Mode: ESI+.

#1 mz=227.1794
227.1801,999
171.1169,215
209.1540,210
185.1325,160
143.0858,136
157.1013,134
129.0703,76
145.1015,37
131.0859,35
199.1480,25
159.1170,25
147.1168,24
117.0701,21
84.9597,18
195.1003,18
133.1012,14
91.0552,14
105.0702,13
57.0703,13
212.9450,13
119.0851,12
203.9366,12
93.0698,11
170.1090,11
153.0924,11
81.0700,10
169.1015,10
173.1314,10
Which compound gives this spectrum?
The ion is C17H23+. Confidence 1.00. tR 11.3 min. Energy setting: 32.
Annotated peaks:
227.1801 = precursor
199.1480 = C15H19+ loss of C2H4
185.1325 = C14H17+ loss of C3H6
171.1169 = C13H15+ loss of C4H8
169.1015 = C13H13+ loss of C4H10
159.1170 = C12H15+ loss of C5H8
157.1013 = C12H13+ loss of C5H10
147.1168 = C11H15+ loss of C6H8
145.1015 = C11H13+ loss of C6H10
143.0858 = C11H11+ loss of C6H12
133.1012 = C10H13+ loss of C7H10
131.0859 = C10H11+ loss of C7H12
129.0703 = C10H9+ loss of C7H14
119.0851 = C9H11+ loss of C8H12
117.0701 = C9H9+ loss of C8H14
105.0702 = C8H9+ loss of C9H14
93.0698 = C7H9+ loss of C10H14
91.0552 = C7H7+ loss of C10H16
81.0700 = C6H9+ loss of C11H14
57.0703 = C4H9+ loss of C13H14

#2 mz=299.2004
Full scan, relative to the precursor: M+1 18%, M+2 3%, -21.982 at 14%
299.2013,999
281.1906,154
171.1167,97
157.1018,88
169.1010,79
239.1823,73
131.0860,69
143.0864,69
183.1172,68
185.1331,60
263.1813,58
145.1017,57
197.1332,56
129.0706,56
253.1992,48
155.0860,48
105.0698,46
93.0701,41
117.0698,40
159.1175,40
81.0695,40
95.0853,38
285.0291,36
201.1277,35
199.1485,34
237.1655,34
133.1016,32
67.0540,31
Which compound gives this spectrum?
The ion is C20H27O2+. Confidence 1.00. tR 11.3 min. Energy setting: 32.
Annotated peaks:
299.2013 = precursor
281.1906 = C20H25O+ loss of H2O
201.1277 = C14H17O+ loss of C6H10O
199.1485 = C15H19+ loss of C5H8O2
197.1332 = C15H17+ loss of C5H10O2
185.1331 = C14H17+ loss of C6H10O2
183.1172 = C14H15+ loss of C6H12O2
171.1167 = C13H15+ loss of C7H12O2
169.1010 = C13H13+ loss of C7H14O2
159.1175 = C12H15+ loss of C8H12O2
157.1018 = C12H13+ loss of C8H14O2
155.0860 = C12H11+ loss of C8H16O2
145.1017 = C11H13+ loss of C9H14O2
143.0864 = C11H11+ loss of C9H16O2
133.1016 = C10H13+ loss of C10H14O2
131.0860 = C10H11+ loss of C10H16O2
129.0706 = C10H9+ loss of C10H18O2
117.0698 = C9H9+ loss of C11H18O2
105.0698 = C8H9+ loss of C12H18O2
95.0853 = C7H11+
93.0701 = C7H9+
81.0695 = C6H9+
67.0540 = C5H7+

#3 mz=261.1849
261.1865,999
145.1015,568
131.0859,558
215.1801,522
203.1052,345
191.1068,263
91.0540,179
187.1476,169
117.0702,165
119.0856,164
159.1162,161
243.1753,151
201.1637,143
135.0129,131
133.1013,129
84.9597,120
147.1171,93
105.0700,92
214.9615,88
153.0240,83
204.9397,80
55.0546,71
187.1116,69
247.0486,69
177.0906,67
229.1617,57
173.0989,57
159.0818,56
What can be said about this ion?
The ion is C17H25O2+. Confidence 0.99. tR 11.2 min. Energy setting: 32.
Annotated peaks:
261.1865 = precursor
243.1753 = C17H23O+ loss of H2O
215.1801 = C16H23+ loss of CH2O2
201.1637 = C15H21+ loss of C2H4O2
191.1068 = C12H15O2+ loss of C5H10
187.1476 = C14H19+ loss of C3H6O2
187.1116 = C13H15O+ loss of C4H10O
177.0906 = C11H13O2+ loss of C6H12
159.1162 = C12H15+ loss of C5H10O2
147.1171 = C11H15+ loss of C6H10O2
145.1015 = C11H13+ loss of C6H12O2
133.1013 = C10H13+ loss of C7H12O2
131.0859 = C10H11+ loss of C7H14O2
119.0856 = C9H11+ loss of C8H14O2
117.0702 = C9H9+ loss of C8H16O2
105.0700 = C8H9+ loss of C9H16O2
91.0540 = C7H7+ loss of C10H18O2
55.0546 = C4H7+

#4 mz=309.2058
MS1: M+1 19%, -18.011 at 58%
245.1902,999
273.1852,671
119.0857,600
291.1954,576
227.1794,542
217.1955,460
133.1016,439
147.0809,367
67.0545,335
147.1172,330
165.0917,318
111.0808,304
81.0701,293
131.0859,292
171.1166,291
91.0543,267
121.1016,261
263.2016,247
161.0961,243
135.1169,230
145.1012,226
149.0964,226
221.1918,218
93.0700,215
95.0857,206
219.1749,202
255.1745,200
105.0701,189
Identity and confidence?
The ion is C18H29O4+. Confidence 0.99. tR 11.3 min. Energy setting: 32.
Annotated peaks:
291.1954 = C18H27O3+ loss of H2O
273.1852 = C18H25O2+ loss of 2 H2O
263.2016 = C17H27O2+ loss of CH2O2
255.1745 = C18H23O+ loss of 3 H2O
245.1902 = C17H25O+ loss of CH2O2 + H2O
227.1794 = C17H23+ loss of CH6O4
219.1749 = C15H23O+ loss of C3H6O3
217.1955 = C16H25+ loss of C2H4O4
165.0917 = C10H13O2+ loss of C8H16O2
161.0961 = C11H13O+ loss of C7H16O3
149.0964 = C10H13O+ loss of C8H16O3
147.1172 = C11H15+ loss of C7H14O4
147.0809 = C10H11O+ loss of C8H18O3
145.1012 = C11H13+ loss of C7H16O4
135.1169 = C10H15+ loss of C8H14O4
133.1016 = C10H13+ loss of C8H16O4
131.0859 = C10H11+ loss of C8H18O4
121.1016 = C9H13+ loss of C9H16O4
119.0857 = C9H11+ loss of C9H18O4
111.0808 = C7H11O+ loss of C11H18O3
105.0701 = C8H9+
95.0857 = C7H11+
93.0700 = C7H9+
91.0543 = C7H7+
81.0701 = C6H9+
67.0545 = C5H7+

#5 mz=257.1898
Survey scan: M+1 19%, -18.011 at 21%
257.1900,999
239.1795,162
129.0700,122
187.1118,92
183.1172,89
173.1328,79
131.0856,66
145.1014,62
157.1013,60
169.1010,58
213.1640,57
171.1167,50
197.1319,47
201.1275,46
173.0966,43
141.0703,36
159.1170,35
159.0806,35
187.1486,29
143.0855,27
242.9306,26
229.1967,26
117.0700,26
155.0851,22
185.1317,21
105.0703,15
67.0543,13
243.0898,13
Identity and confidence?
The ion is C18H25O+. Confidence 1.00. tR 11.3 min. Energy setting: 32.
Annotated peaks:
257.1900 = precursor
239.1795 = C18H23+ loss of H2O
213.1640 = C16H21+ loss of C2H4O
201.1275 = C14H17O+ loss of C4H8
197.1319 = C15H17+ loss of C3H8O
187.1486 = C14H19+ loss of C4H6O
187.1118 = C13H15O+ loss of C5H10
185.1317 = C14H17+ loss of C4H8O
183.1172 = C14H15+ loss of C4H10O
173.1328 = C13H17+ loss of C5H8O
173.0966 = C12H13O+ loss of C6H12
171.1167 = C13H15+ loss of C5H10O
169.1010 = C13H13+ loss of C5H12O
159.1170 = C12H15+ loss of C6H10O
159.0806 = C11H11O+ loss of C7H14
157.1013 = C12H13+ loss of C6H12O
155.0851 = C12H11+ loss of C6H14O
145.1014 = C11H13+ loss of C7H12O
143.0855 = C11H11+ loss of C7H14O
141.0703 = C11H9+ loss of C7H16O
131.0856 = C10H11+ loss of C8H14O
129.0700 = C10H9+ loss of C8H16O
117.0700 = C9H9+ loss of C9H16O
105.0703 = C8H9+ loss of C10H16O
67.0543 = C5H7+ loss of C13H18O

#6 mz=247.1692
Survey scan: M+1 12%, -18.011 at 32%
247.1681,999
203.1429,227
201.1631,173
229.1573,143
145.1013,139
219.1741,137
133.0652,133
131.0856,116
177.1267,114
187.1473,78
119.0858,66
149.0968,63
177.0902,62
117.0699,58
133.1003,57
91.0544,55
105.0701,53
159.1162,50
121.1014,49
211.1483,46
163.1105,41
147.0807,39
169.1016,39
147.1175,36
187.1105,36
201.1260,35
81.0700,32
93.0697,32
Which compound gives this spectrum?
The ion is C16H23O2+. Confidence 1.00. tR 11.3 min. Energy setting: 32.
Annotated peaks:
247.1681 = precursor
219.1741 = C15H23O+ loss of CO
211.1483 = C16H19+ loss of 2 H2O
203.1429 = C14H19O+ loss of C2H4O
201.1631 = C15H21+ loss of CH2O2
177.1267 = C12H17O+ loss of C4H6O
177.0902 = C11H13O2+ loss of C5H10
169.1016 = C13H13+ loss of C3H10O2
159.1162 = C12H15+ loss of C4H8O2
149.0968 = C10H13O+ loss of C6H10O
147.1175 = C11H15+ loss of C5H8O2
147.0807 = C10H11O+ loss of C6H12O
145.1013 = C11H13+ loss of C5H10O2
133.1003 = C10H13+ loss of C6H10O2
133.0652 = C9H9O+ loss of C7H14O
131.0856 = C10H11+ loss of C6H12O2
121.1014 = C9H13+ loss of C7H10O2
119.0858 = C9H11+ loss of C7H12O2
117.0699 = C9H9+ loss of C7H14O2
105.0701 = C8H9+ loss of C8H14O2
93.0697 = C7H9+ loss of C9H14O2
91.0544 = C7H7+ loss of C9H16O2
81.0700 = C6H9+ loss of C10H14O2

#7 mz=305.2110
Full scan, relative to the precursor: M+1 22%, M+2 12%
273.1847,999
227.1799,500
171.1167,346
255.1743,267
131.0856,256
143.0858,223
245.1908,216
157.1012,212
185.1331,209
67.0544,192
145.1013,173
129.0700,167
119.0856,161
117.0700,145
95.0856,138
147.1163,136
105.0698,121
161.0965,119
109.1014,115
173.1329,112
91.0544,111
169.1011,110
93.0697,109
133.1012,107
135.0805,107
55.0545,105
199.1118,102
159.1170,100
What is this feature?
No confident match or formula. tR 11.3 min. Energy setting: 32.

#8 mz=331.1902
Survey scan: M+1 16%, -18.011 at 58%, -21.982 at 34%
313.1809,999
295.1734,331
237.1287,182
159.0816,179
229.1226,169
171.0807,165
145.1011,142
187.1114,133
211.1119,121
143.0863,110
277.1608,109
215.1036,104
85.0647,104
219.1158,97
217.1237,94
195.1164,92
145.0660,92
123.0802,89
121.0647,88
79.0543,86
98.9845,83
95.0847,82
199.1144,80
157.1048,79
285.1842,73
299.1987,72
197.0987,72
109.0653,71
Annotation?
The ion is C20H27O4+. Confidence 1.00. tR 11.2 min. Energy setting: 32.
Annotated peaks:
313.1809 = C20H25O3+ loss of H2O
285.1842 = C19H25O2+ loss of CH2O2
229.1226 = C15H17O2+ loss of C5H10O2
211.1119 = C15H15O+ loss of C5H12O3
195.1164 = C15H15+ loss of C5H12O4
187.1114 = C13H15O+ loss of C7H12O3
171.0807 = C12H11O+ loss of C8H16O3
159.0816 = C11H11O+ loss of C9H16O3
145.1011 = C11H13+ loss of C9H14O4
143.0863 = C11H11+ loss of C9H16O4
123.0802 = C8H11O+
121.0647 = C8H9O+
109.0653 = C7H9O+
95.0847 = C7H11+
85.0647 = C5H9O+
79.0543 = C6H7+

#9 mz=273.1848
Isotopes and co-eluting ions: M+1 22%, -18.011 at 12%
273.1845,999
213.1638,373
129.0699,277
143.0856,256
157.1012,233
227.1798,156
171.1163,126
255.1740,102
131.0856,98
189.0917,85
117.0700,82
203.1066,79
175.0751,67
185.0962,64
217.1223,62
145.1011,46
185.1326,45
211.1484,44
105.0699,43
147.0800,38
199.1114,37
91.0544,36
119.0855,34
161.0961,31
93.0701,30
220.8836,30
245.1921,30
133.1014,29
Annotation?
The ion is C18H25O2+. Confidence 0.99. tR 11.3 min. Energy setting: 32.
Annotated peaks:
273.1845 = precursor
255.1740 = C18H23O+ loss of H2O
227.1798 = C17H23+ loss of CH2O2
217.1223 = C14H17O2+ loss of C4H8
213.1638 = C16H21+ loss of C2H4O2
211.1484 = C16H19+ loss of C2H6O2
203.1066 = C13H15O2+ loss of C5H10
199.1114 = C14H15O+ loss of C4H10O
189.0917 = C12H13O2+ loss of C6H12
185.1326 = C14H17+ loss of C4H8O2
185.0962 = C13H13O+ loss of C5H12O
175.0751 = C11H11O2+ loss of C7H14
171.1163 = C13H15+ loss of C5H10O2
161.0961 = C11H13O+ loss of C7H12O
157.1012 = C12H13+ loss of C6H12O2
147.0800 = C10H11O+ loss of C8H14O
145.1011 = C11H13+ loss of C7H12O2
143.0856 = C11H11+ loss of C7H14O2
133.1014 = C10H13+ loss of C8H12O2
131.0856 = C10H11+ loss of C8H14O2
129.0699 = C10H9+ loss of C8H16O2
119.0855 = C9H11+ loss of C9H14O2
117.0700 = C9H9+ loss of C9H16O2
105.0699 = C8H9+ loss of C10H16O2
93.0701 = C7H9+ loss of C11H16O2
91.0544 = C7H7+ loss of C11H18O2

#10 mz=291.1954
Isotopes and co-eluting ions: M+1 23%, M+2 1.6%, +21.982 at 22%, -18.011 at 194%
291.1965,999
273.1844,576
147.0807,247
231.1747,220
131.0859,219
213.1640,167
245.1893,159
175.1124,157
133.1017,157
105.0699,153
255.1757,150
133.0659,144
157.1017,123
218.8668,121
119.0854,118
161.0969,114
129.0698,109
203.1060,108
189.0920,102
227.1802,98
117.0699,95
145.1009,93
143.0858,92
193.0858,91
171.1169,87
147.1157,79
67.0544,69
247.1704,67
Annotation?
Level 3: related to the [M+H-H2O]+ ion of 12,15-dihydroxy-7-methyl-8-oxabicyclo[11.3.0]hexadeca-2,10-dien-9-one, CC1CCCC=CC2CC(O)CC2C(O)C=CC(=O)O1, with +C2H4 (+28.0313 Da). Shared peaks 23, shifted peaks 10. That gives C18H27O3+. Treat the relationship as a lead only. tR 11.1 min. Energy setting: 32.
Annotated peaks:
291.1965 = precursor
273.1844 = C18H25O2+ loss of H2O
245.1893 = C17H25O+ loss of CH2O2
231.1747 = C16H23O+ loss of C2H4O2
227.1802 = C17H23+ loss of CH2O2 + H2O
213.1640 = C16H21+ loss of C2H6O3
203.1060 = C13H15O2+ loss of C5H12O
189.0920 = C12H13O2+ loss of C6H14O
175.1124 = C12H15O+ loss of C6H12O2
171.1169 = C13H15+ loss of C5H12O3
161.0969 = C11H13O+ loss of C7H14O2
157.1017 = C12H13+ loss of C6H14O3
147.0807 = C10H11O+ loss of C8H16O2
145.1009 = C11H13+ loss of C7H14O3
143.0858 = C11H11+ loss of C7H16O3
133.1017 = C10H13+ loss of C8H14O3
133.0659 = C9H9O+ loss of C9H18O2
131.0859 = C10H11+ loss of C8H16O3
129.0698 = C10H9+ loss of C8H18O3
119.0854 = C9H11+ loss of C9H16O3
117.0699 = C9H9+ loss of C9H18O3
105.0699 = C8H9+ loss of C10H18O3
67.0544 = C5H7+

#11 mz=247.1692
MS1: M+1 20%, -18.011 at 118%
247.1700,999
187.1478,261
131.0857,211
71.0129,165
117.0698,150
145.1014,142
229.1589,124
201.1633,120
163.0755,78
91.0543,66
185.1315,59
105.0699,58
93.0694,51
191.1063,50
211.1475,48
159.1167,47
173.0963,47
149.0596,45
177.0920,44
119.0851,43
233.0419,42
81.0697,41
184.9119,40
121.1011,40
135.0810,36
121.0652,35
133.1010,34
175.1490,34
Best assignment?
The ion is C16H23O2+. Confidence 1.00. tR 11.2 min. Energy setting: 32.
Annotated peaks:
247.1700 = precursor
229.1589 = C16H21O+ loss of H2O
211.1475 = C16H19+ loss of 2 H2O
201.1633 = C15H21+ loss of CH2O2
191.1063 = C12H15O2+ loss of C4H8
187.1478 = C14H19+ loss of C2H4O2
177.0920 = C11H13O2+ loss of C5H10
175.1490 = C13H19+ loss of C3H4O2
173.0963 = C12H13O+ loss of C4H10O
163.0755 = C10H11O2+ loss of C6H12
159.1167 = C12H15+ loss of C4H8O2
149.0596 = C9H9O2+ loss of C7H14
145.1014 = C11H13+ loss of C5H10O2
135.0810 = C9H11O+ loss of C7H12O
133.1010 = C10H13+ loss of C6H10O2
131.0857 = C10H11+ loss of C6H12O2
121.1011 = C9H13+ loss of C7H10O2
121.0652 = C8H9O+ loss of C8H14O
119.0851 = C9H11+ loss of C7H12O2
117.0698 = C9H9+ loss of C7H14O2
105.0699 = C8H9+ loss of C8H14O2
93.0694 = C7H9+ loss of C9H14O2
91.0543 = C7H7+ loss of C9H16O2
81.0697 = C6H9+ loss of C10H14O2
71.0129 = C3H3O2+ loss of C13H20

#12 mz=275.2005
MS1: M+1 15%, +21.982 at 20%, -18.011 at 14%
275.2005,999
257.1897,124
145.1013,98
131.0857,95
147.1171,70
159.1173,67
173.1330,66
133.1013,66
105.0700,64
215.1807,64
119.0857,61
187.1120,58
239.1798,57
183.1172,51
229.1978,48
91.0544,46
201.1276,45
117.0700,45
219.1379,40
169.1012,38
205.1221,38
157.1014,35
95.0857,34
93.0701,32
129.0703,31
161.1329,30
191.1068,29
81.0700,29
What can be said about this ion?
The ion is C18H27O2+. Confidence 1.00. tR 11.3 min. Energy setting: 32.
Annotated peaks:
275.2005 = precursor
257.1897 = C18H25O+ loss of H2O
239.1798 = C18H23+ loss of 2 H2O
219.1379 = C14H19O2+ loss of C4H8
205.1221 = C13H17O2+ loss of C5H10
201.1276 = C14H17O+ loss of C4H10O
191.1068 = C12H15O2+ loss of C6H12
187.1120 = C13H15O+ loss of C5H12O
173.1330 = C13H17+ loss of C5H10O2
161.1329 = C12H17+ loss of C6H10O2
159.1173 = C12H15+ loss of C6H12O2
157.1014 = C12H13+ loss of C6H14O2
147.1171 = C11H15+ loss of C7H12O2
145.1013 = C11H13+ loss of C7H14O2
133.1013 = C10H13+ loss of C8H14O2
131.0857 = C10H11+ loss of C8H16O2
129.0703 = C10H9+ loss of C8H18O2
119.0857 = C9H11+ loss of C9H16O2
117.0700 = C9H9+ loss of C9H18O2
105.0700 = C8H9+ loss of C10H18O2
95.0857 = C7H11+ loss of C11H16O2
93.0701 = C7H9+ loss of C11H18O2
91.0544 = C7H7+ loss of C11H20O2
81.0700 = C6H9+ loss of C12H18O2

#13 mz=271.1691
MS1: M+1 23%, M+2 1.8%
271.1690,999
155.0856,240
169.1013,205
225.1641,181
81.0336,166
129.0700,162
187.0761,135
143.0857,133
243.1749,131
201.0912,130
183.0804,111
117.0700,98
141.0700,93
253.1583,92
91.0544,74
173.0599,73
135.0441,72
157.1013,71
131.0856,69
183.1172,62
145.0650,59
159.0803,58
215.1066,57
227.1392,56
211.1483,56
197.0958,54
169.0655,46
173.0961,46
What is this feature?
The ion is C18H23O2+. May be an in-source fragment. Confidence 0.99. tR 11.2 min. Energy setting: 32.
Annotated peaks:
271.1690 = precursor
253.1583 = C18H21O+ loss of H2O
243.1749 = C17H23O+ loss of CO
225.1641 = C17H21+ loss of CH2O2
215.1066 = C14H15O2+ loss of C4H8
211.1483 = C16H19+ loss of C2H4O2
201.0912 = C13H13O2+ loss of C5H10
197.0958 = C14H13O+ loss of C4H10O
187.0761 = C12H11O2+ loss of C6H12
183.1172 = C14H15+ loss of C4H8O2
183.0804 = C13H11O+ loss of C5H12O
173.0961 = C12H13O+ loss of C6H10O
173.0599 = C11H9O2+ loss of C7H14
169.1013 = C13H13+ loss of C5H10O2
169.0655 = C12H9O+ loss of C6H14O
159.0803 = C11H11O+ loss of C7H12O
157.1013 = C12H13+ loss of C6H10O2
155.0856 = C12H11+ loss of C6H12O2
145.0650 = C10H9O+ loss of C8H14O
143.0857 = C11H11+ loss of C7H12O2
141.0700 = C11H9+ loss of C7H14O2
135.0441 = C8H7O2+ loss of C10H16
131.0856 = C10H11+ loss of C8H12O2
129.0700 = C10H9+ loss of C8H14O2
117.0700 = C9H9+ loss of C9H14O2
91.0544 = C7H7+ loss of C11H16O2
81.0336 = C5H5O+ loss of C13H18O

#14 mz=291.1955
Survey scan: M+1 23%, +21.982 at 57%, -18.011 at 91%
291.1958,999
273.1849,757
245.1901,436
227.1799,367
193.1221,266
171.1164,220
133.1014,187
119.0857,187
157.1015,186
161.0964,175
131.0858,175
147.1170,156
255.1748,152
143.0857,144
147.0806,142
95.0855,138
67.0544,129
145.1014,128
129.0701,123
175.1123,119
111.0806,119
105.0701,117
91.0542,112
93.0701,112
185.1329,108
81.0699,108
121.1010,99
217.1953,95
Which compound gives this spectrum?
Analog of parthenolide (C=C1C(=O)OC2C1CCC(C)=CCCC1(C)OC21); mass difference +42.0470, +C3H6. 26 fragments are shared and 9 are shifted. Likely C18H26O3, observed as [M+H]+. The formula is firmer than the structure. tR 11.2 min. Energy setting: 32.
Annotated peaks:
291.1958 = precursor
273.1849 = C18H25O2+ loss of H2O
255.1748 = C18H23O+ loss of 2 H2O
245.1901 = C17H25O+ loss of CH2O2
227.1799 = C17H23+ loss of CH2O2 + H2O
217.1953 = C16H25+ loss of C2H2O3
193.1221 = C12H17O2+ loss of C6H10O
185.1329 = C14H17+ loss of C4H10O3
175.1123 = C12H15O+ loss of C6H12O2
171.1164 = C13H15+ loss of C5H12O3
161.0964 = C11H13O+ loss of C7H14O2
157.1015 = C12H13+ loss of C6H14O3
147.1170 = C11H15+ loss of C7H12O3
147.0806 = C10H11O+ loss of C8H16O2
145.1014 = C11H13+ loss of C7H14O3
143.0857 = C11H11+ loss of C7H16O3
133.1014 = C10H13+ loss of C8H14O3
131.0858 = C10H11+ loss of C8H16O3
129.0701 = C10H9+ loss of C8H18O3
121.1010 = C9H13+ loss of C9H14O3
119.0857 = C9H11+ loss of C9H16O3
105.0701 = C8H9+ loss of C10H18O3
95.0855 = C7H11+ loss of C11H16O3
93.0701 = C7H9+ loss of C11H18O3
91.0542 = C7H7+
81.0699 = C6H9+
67.0544 = C5H7+

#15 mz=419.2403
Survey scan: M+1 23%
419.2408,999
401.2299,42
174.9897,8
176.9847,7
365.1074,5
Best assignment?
Likely formula C22H36O6 ([M+Na]+, ion C22H36NaO6+). Likely class: Fatty Acyls. Confidence 0.96. tR 11.2 min. Energy setting: 32.
Annotated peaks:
419.2408 = precursor
401.2299 = C22H34NaO5+ loss of H2O
Ranked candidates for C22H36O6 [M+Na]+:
16,16-dimethyl-6-keto Prostaglandin E1, CCCCC(C)(C)C(O)C=CC1C(O)CC(=O)C1CC(=O)CCCCC(=O)O, p=13%
CC(O)CCC(C)(C)C(O)C=CC1C(O)CC(=O)C1CC=CCCCC(=O)O, p=6%
COCCCCC(C)C(O)C=CC1C(O)CC(=O)C1CC=CCCCC(=O)O, p=5%
not listed, p=76%

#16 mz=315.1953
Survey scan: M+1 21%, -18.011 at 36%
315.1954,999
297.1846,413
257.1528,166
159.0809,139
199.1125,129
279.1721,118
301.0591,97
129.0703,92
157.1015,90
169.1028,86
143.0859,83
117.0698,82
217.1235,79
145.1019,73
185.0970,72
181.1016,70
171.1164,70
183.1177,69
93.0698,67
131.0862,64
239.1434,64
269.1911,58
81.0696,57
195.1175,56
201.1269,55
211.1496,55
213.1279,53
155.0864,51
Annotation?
The ion is C20H27O3+. Confidence 1.00. tR 11.1 min. Energy setting: 32.
Annotated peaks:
315.1954 = precursor
297.1846 = C20H25O2+ loss of H2O
269.1911 = C19H25O+ loss of CH2O2
239.1434 = C17H19O+ loss of C3H8O2
217.1235 = C14H17O2+ loss of C6H10O
213.1279 = C15H17O+ loss of C5H10O2
201.1269 = C14H17O+ loss of C6H10O2
199.1125 = C14H15O+ loss of C6H12O2
195.1175 = C15H15+ loss of C5H12O3
185.0970 = C13H13O+ loss of C7H14O2
183.1177 = C14H15+ loss of C6H12O3
181.1016 = C14H13+ loss of C6H14O3
171.1164 = C13H15+ loss of C7H12O3
159.0809 = C11H11O+ loss of C9H16O2
157.1015 = C12H13+ loss of C8H14O3
155.0864 = C12H11+ loss of C8H16O3
145.1019 = C11H13+ loss of C9H14O3
143.0859 = C11H11+ loss of C9H16O3
131.0862 = C10H11+ loss of C10H16O3
129.0703 = C10H9+ loss of C10H18O3
117.0698 = C9H9+ loss of C11H18O3
93.0698 = C7H9+
81.0696 = C6H9+
Ranked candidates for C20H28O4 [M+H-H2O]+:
PGB3 (LMFA03010141), CCC=CCC(O)C=CC1=C(CC=CCCCC(=O)O)C(=O)CC1, p=15%
not listed, p=85%

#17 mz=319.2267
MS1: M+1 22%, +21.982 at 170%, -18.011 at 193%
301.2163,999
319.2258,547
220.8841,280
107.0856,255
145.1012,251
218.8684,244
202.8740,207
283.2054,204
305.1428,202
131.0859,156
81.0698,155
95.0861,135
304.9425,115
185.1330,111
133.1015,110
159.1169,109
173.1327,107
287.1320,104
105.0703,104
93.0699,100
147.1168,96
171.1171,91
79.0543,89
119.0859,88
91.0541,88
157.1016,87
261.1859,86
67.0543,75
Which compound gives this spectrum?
The ion is C20H31O3+. Confidence 1.00. tR 11.3 min. Energy setting: 32.
Annotated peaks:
319.2258 = precursor
301.2163 = C20H29O2+ loss of H2O
283.2054 = C20H27O+ loss of 2 H2O
261.1859 = C17H25O2+ loss of C3H6O
185.1330 = C14H17+ loss of C6H14O3
173.1327 = C13H17+ loss of C7H14O3
171.1171 = C13H15+ loss of C7H16O3
159.1169 = C12H15+ loss of C8H16O3
157.1016 = C12H13+ loss of C8H18O3
147.1168 = C11H15+ loss of C9H16O3
145.1012 = C11H13+ loss of C9H18O3
133.1015 = C10H13+ loss of C10H18O3
131.0859 = C10H11+ loss of C10H20O3
119.0859 = C9H11+
107.0856 = C8H11+
105.0703 = C8H9+
95.0861 = C7H11+
93.0699 = C7H9+
91.0541 = C7H7+
81.0698 = C6H9+
79.0543 = C6H7+
67.0543 = C5H7+

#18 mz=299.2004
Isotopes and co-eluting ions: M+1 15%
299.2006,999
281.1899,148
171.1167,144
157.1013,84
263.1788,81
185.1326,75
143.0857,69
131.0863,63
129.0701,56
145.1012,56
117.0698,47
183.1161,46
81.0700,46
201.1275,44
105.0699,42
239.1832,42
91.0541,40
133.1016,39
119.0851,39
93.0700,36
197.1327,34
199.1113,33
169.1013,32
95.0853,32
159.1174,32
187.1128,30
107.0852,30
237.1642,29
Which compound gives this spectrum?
The ion is C20H27O2+. Confidence 1.00. tR 11.2 min. Energy setting: 32.
Annotated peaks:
299.2006 = precursor
281.1899 = C20H25O+ loss of H2O
263.1788 = C20H23+ loss of 2 H2O
237.1642 = C18H21+ loss of C2H6O2
201.1275 = C14H17O+ loss of C6H10O
199.1113 = C14H15O+ loss of C6H12O
197.1327 = C15H17+ loss of C5H10O2
187.1128 = C13H15O+ loss of C7H12O
185.1326 = C14H17+ loss of C6H10O2
183.1161 = C14H15+ loss of C6H12O2
171.1167 = C13H15+ loss of C7H12O2
169.1013 = C13H13+ loss of C7H14O2
159.1174 = C12H15+ loss of C8H12O2
157.1013 = C12H13+ loss of C8H14O2
145.1012 = C11H13+ loss of C9H14O2
143.0857 = C11H11+ loss of C9H16O2
133.1016 = C10H13+ loss of C10H14O2
131.0863 = C10H11+ loss of C10H16O2
129.0701 = C10H9+ loss of C10H18O2
119.0851 = C9H11+ loss of C11H16O2
117.0698 = C9H9+ loss of C11H18O2
107.0852 = C8H11+ loss of C12H16O2
105.0699 = C8H9+ loss of C12H18O2
95.0853 = C7H11+
93.0700 = C7H9+
91.0541 = C7H7+
81.0700 = C6H9+

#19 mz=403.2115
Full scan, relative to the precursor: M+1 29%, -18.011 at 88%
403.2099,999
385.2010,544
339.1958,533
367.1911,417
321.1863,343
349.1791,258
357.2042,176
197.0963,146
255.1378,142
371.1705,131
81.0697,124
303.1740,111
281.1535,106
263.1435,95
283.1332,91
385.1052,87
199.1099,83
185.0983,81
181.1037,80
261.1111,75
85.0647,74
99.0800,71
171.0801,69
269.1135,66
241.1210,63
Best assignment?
The ion is C23H31O6+. Confidence 0.99. tR 11.2 min. Energy setting: 32.
Annotated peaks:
403.2099 = precursor
385.2010 = C23H29O5+ loss of H2O
367.1911 = C23H27O4+ loss of 2 H2O
349.1791 = C23H25O3+ loss of 3 H2O
339.1958 = C22H27O3+ loss of CH2O2 + H2O
321.1863 = C22H25O2+ loss of CH6O4
303.1740 = C22H23O+ loss of CH8O5
283.1332 = C18H19O3+ loss of C5H12O3
281.1535 = C19H21O2+ loss of C4H10O4
255.1378 = C17H19O2+ loss of C6H12O4
197.0963 = C14H13O+
171.0801 = C12H11O+
99.0800 = C6H11O+
85.0647 = C5H9O+
81.0697 = C6H9+

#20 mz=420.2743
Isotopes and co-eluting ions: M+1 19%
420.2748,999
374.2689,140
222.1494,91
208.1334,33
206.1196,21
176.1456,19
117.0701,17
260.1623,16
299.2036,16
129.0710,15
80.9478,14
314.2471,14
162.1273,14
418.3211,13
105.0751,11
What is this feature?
Likely formula C24H37NO5 ([M+H]+, ion C24H38NO5+). Confidence 0.79. tR 11.3 min. Energy setting: 32.
Annotated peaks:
420.2748 = precursor
374.2689 = C23H36NO3+ loss of CH2O2
314.2471 = C21H32NO+ loss of C3H6O4
222.1494 = C13H20NO2+ loss of C11H18O3
208.1334 = C12H18NO2+
162.1273 = C11H16N+
129.0710 = C10H9+
117.0701 = C9H9+

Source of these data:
Acquired on: Thermo Q Exactive HF-X Orbitrap
Preparation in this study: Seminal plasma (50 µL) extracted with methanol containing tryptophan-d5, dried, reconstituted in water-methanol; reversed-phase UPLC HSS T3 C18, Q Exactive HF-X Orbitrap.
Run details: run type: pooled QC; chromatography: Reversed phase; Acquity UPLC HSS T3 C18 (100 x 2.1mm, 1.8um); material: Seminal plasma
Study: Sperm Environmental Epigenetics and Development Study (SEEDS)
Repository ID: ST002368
